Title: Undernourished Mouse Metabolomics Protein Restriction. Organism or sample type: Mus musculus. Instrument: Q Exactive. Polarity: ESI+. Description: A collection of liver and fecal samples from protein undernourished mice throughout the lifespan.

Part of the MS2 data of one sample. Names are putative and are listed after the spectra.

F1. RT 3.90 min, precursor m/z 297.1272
297.126 <729> [C14H21N2O3S+ (precursor)], 249.123 <389> [C13H17N2O3+], 232.097 <217> [C13H14NO3+], 166.086 <1452> [C9H12NO2+ (piece *NC(Cc1ccccc1)C(=O)O)], 120.081 <1932> [C8H10N+ phenylalanine immonium],
104.053 <9999> [C4H10NS+ (piece *C(N)CCSC)], 85.039 <325>, 74.060 <269> [C3H8NO+], 61.011 <3405> [C2H5S+], 56.050 <6274> [C3H6N+]
F2. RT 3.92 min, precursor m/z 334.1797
298.115 <208>, 263.142 <474> [C11H23N2O3S+], 203.085 <2990> [C8H15N2O2S+], 199.087 <263>, 175.090 <5063> [C7H15N2OS+],
132.102 <526> [C6H14NO2+], 130.068 <235>, 127.087 <9999> [C6H11N2O+], 120.081 <244>, 116.070 <218>,
104.053 <2546> [C4H10NS+], 86.096 <1153> [C5H12N+], 82.065 <2484> [C5H8N+], 70.065 <352>, 61.011 <1169> [C2H5S+],
56.050 <1638> [C3H6N+]
F3. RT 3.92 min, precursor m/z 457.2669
342.202 <2463> [C16H28N3O5+], 324.192 <1208> [C16H26N3O4+], 243.134 <5883> [C11H19N2O4+], 225.123 <577> [C11H17N2O3+], 215.139 <9999> [C10H19N2O3+],
197.129 <1691> [C10H17N2O2+], 170.117 <864> [C9H16NO2+], 129.066 <1618> [C5H9N2O2+], 120.080 <705> [C8H10N+], 116.071 <6767> [C5H10NO2+],
102.055 <2159> [C4H8NO2+], 86.096 <7719> [C5H12N+], 84.081 <582> [C5H10N+], 84.044 <2086> [C4H6NO+], 72.081 <9936> [C4H10N+],
70.065 <2876> [C4H8N+], 69.070 <559> [C5H9+], 55.055 <655> [C4H7+]
F4. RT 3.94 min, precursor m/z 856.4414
643.329 <3425> [C28H47N6O11+], 610.321 <446>, 496.276 <589>, 397.207 <1191>, 369.212 <654>,
284.124 <4599> [C12H18N3O5+], 256.129 <835> [C11H18N3O4+], 197.128 <490> [C10H17N2O2+], 187.071 <354>, 186.124 <762> [C8H16N3O2+],
155.081 <6020> [C7H11N2O2+], 141.102 <489> [C7H13N2O+], 127.087 <2898> [C6H11N2O+], 102.055 <976> [C4H8NO2+], 86.096 <1892> [C5H12N+],
84.044 <603> [C4H6NO+], 72.081 <2450> [C4H10N+], 70.065 <9999> [C4H8N+]
F5. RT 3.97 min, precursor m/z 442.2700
442.269 <9999> [C25H36N3O4+ (precursor)], 425.242 <629> [C25H33N2O4+], 327.202 <509>, 277.190 <510> [C16H25N2O2+], 276.207 <493> [C16H26N3O+],
229.155 <580> [C11H21N2O3+], 228.134 <896> [C10H18N3O3+], 220.132 <609> [C13H18NO2+], 206.117 <9364> [C12H16NO2+], 205.133 <1955> [C12H17N2O+],
149.060 <1090> [C9H9O2+], 120.081 <862> [C8H10N+], 107.049 <6596> [C7H7O+], 100.076 <538> [C5H10NO+], 86.096 <1778> [C5H12N+],
84.081 <726> [C5H10N+], 72.081 <7162> [C4H10N+], 70.065 <1684> [C4H8N+]
F6. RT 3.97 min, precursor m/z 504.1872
457.149 <784> [C24H25O9+], 439.139 <780> [C24H23O8+], 285.075 <1130> [C16H13O5+], 273.076 <682> [C15H13O5+], 255.065 <713> [C15H11O4+],
243.134 <1130>, 167.070 <951> [C9H11O3+], 149.060 <5414> [C9H9O2+], 147.044 <1896> [C9H7O2+], 137.060 <593> [C8H9O2+],
135.044 <571> [C8H7O2+], 123.044 <9999> [C7H7O2+], 121.065 <4338> [C8H9O+], 86.096 <3322>, 84.081 <598>,
84.044 <837>, 72.081 <938>, 70.065 <560>
F7. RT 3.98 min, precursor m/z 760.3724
645.308 <2995> [C27H45N6O12+], 546.240 <3198> [C22H36N5O11+], 433.156 <1802>, 286.103 <1891> [C11H16N3O6+], 259.092 <1644> [C10H15N2O6+],
241.082 <1610> [C10H13N2O5+], 215.139 <1302> [C10H19N2O3+], 199.071 <1349> [C8H11N2O4+], 157.061 <2976> [C6H9N2O3+], 147.076 <1667> [C5H11N2O3+],
130.050 <1161> [C5H8NO3+], 129.066 <1748> [C5H9N2O2+], 116.071 <1437> [C5H10NO2+], 102.055 <9999> [C4H8NO2+], 86.096 <4270> [C5H12N+],
84.044 <5268> [C4H6NO+], 72.081 <2612> [C4H10N+], 60.045 <2759> [C2H6NO+]
F8. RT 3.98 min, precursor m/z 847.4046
732.338 <2668> [C30H50N7O14+], 633.269 <3188> [C20H41N8O15+], 241.082 <1922> [C10H13N2O5+], 217.082 <3576> [C8H13N2O5+], 215.139 <2130> [C10H19N2O3+],
199.071 <2968> [C8H11N2O4+], 189.087 <3637> [C7H13N2O4+], 171.077 <2037> [C7H11N2O3+], 157.061 <4223> [C6H9N2O3+], 147.076 <2340> [C5H11N2O3+],
129.066 <3957> [C5H9N2O2+], 116.071 <2402> [C5H10NO2+], 102.055 <8622> [C4H8NO2+], 86.096 <7231> [C5H12N+], 84.044 <6367> [C4H6NO+],
72.081 <3835> [C4H10N+], 70.065 <3564> [C4H8N+], 60.045 <9999> [C2H6NO+]
F9. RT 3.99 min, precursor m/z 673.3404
558.276 <4023> [C24H40N5O10+], 530.282 <1348> [C23H40N5O9+], 459.208 <5493> [C19H31N4O9+], 346.124 <4255>, 217.082 <9999> [C8H13N2O5+],
215.139 <2368> [C10H19N2O3+], 189.087 <9882> [C7H13N2O4+], 171.076 <2712> [C7H11N2O3+], 154.050 <3737> [C7H8NO3+], 144.065 <1241> [C6H10NO3+],
126.055 <4262> [C6H8NO2+], 116.071 <2384> [C5H10NO2+], 102.055 <5161> [C4H8NO2+], 86.096 <4650> [C5H12N+], 84.044 <3542> [C4H6NO+],
72.081 <3159> [C4H10N+], 70.065 <1301> [C4H8N+], 60.044 <3423> [C2H6NO+]
F10. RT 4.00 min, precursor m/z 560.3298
560.327 <445> [C25H46N5O9+ (precursor)], 429.233 <510> [C19H33N4O7+], 348.176 <976> [C14H26N3O7+], 342.202 <1023> [C16H28N3O5+], 330.165 <1071> [C14H24N3O6+],
219.133 <619> [C9H19N2O4+], 213.159 <2153> [C11H21N2O2+], 201.123 <400>, 185.165 <2602> [C10H21N2O+], 171.076 <377>,
132.102 <2002> [C6H14NO2+], 126.055 <646> [C6H8NO2+], 102.055 <597> [C4H8NO2+], 86.096 <9999> [C5H12N+], 84.044 <588> [C4H6NO+],
72.081 <3156> [C4H10N+], 69.070 <423> [C5H9+], 60.045 <568> [C2H6NO+]
F11. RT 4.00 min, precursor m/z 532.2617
401.164 <492>, 346.196 <501> [C15H28N3O6+], 286.139 <1554> [C12H20N3O5+], 247.129 <822> [C10H19N2O5+], 215.103 <468> [C9H15N2O4+],
201.123 <563> [C9H17N2O3+], 187.071 <2778> [C7H11N2O4+], 159.076 <2242> [C6H11N2O3+], 143.118 <488> [C7H15N2O+], 141.066 <481> [C6H9N2O2+],
132.102 <521> [C6H14NO2+], 123.044 <470> [C7H7O2+], 88.039 <506> [C3H6NO2+], 86.096 <3554> [C5H12N+], 84.081 <464> [C5H10N+],
72.081 <9999> [C4H10N+], 70.065 <1213> [C4H8N+], 55.054 <625> [C4H7+]
F12. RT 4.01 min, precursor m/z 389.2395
314.207 <509> [C15H28N3O4+], 201.123 <2459> [C9H17N2O3+], 189.123 <3249> [C8H17N2O3+], 173.128 <4816> [C8H17N2O2+], 128.107 <480> [C7H14NO+],
87.055 <918> [C3H7N2O+], 86.096 <9999> [C5H12N+], 60.045 <808> [C2H6NO+]

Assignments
F1 (297.1272): H-Met-Phe-OH, C14H20N2O3S, [M+H]+, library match (level 2). SMILES CSCCC(N)C(=O)NC(Cc1ccccc1)C(=O)O
F2 (334.1797): Ion C14H28N3O4S+, likely [M+H]+ of C14H27N3O4S; structure open. Class: Carboxylic acids and derivatives.
Chance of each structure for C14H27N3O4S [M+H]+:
  Ala-Met-Ile, CCC(C)C(NC(=O)C(CCSC)NC(=O)C(C)N)C(=O)O (0.25)
  not listed (0.75)
F3 (457.2669): Ion C21H37N4O7+, likely [M+H]+ of C21H36N4O7; structure open. Class: Carboxylic acids and derivatives. (p = 1.00).
Chance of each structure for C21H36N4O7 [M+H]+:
  CCC(C)C(NC(=O)C(N)CCC(=O)O)C(=O)NC(C(=O)N1CCCC1C(=O)O)C(C)C (in silico) (0.11)
  CC(C)CC(NC(=O)C(N)CCC(=O)O)C(=O)NC(C(=O)N1CCCC1C(=O)O)C(C)C (in silico) (0.04)
  not listed (0.85)
F4 (856.4414): Ion C37H62N9O14+, likely [M+H]+ of C37H61N9O14; structure open.
F5 (442.2700): Ion C25H36N3O4+, likely [M+H]+ of C25H35N3O4; structure open. Class: Phenols. (p = 0.96).
Chance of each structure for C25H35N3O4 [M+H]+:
  NCCCCN(CCCNC(=O)CCc1ccc(O)cc1)C(=O)CCc1ccc(O)cc1 (in silico) (0.17)
  O=C(CCc1ccc(O)cc1)NCCCCNCCCNC(=O)CCc1ccc(O)cc1 (in silico) (0.03)
  not listed (0.80)
F6 (504.1872): Ion formula C25H30NO10+; adduct and structure open. (p = 0.91)
F7 (760.3724): Ion C32H54N7O14+, likely [M+H]+ of C32H53N7O14; structure open. Class: Carboxylic acids and derivatives.
Chance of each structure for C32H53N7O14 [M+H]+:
  CCC(C)C(NC(=O)C(CCC(=O)O)NC(=O)C(CCC(=O)O)NC(=O)C(CO)NC(=O)C(N)CO)C(=O)NC(C(=O)N1CCCC1C(=O)O)C(C)C (in silico) (0.17)
  not listed (0.83)
F8 (847.4046): Ion C35H59N8O16+, likely [M+H]+ of C35H58N8O16; structure open. Class: Carboxylic acids and derivatives. (p = 0.95)
F9 (673.3404): Ion C29H49N6O12+, likely [M+H]+ of C29H48N6O12; structure open.
F10 (560.3298): Ion C25H46N5O9+, likely [M+H]+ of C25H45N5O9; structure open.
F11 (532.2617): Ion C22H38N5O10+, likely [M+H]+ of C22H37N5O10; structure open. (p = 0.97)
F12 (389.2395): Ion C17H33N4O6+, likely [M+H]+ of C17H32N4O6; structure open. Class: Polypeptides.
Chance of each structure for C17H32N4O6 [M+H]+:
  CC(C)CC(NC(=O)C(N)CO)C(=O)NC(CC(C)C)C(=O)NCC(=O)O (in silico) (0.12)
  CCC(C)C(NC(=O)C(N)CO)C(=O)NC(CC(C)C)C(=O)NCC(=O)O (in silico) (0.03)
  not listed (0.85)
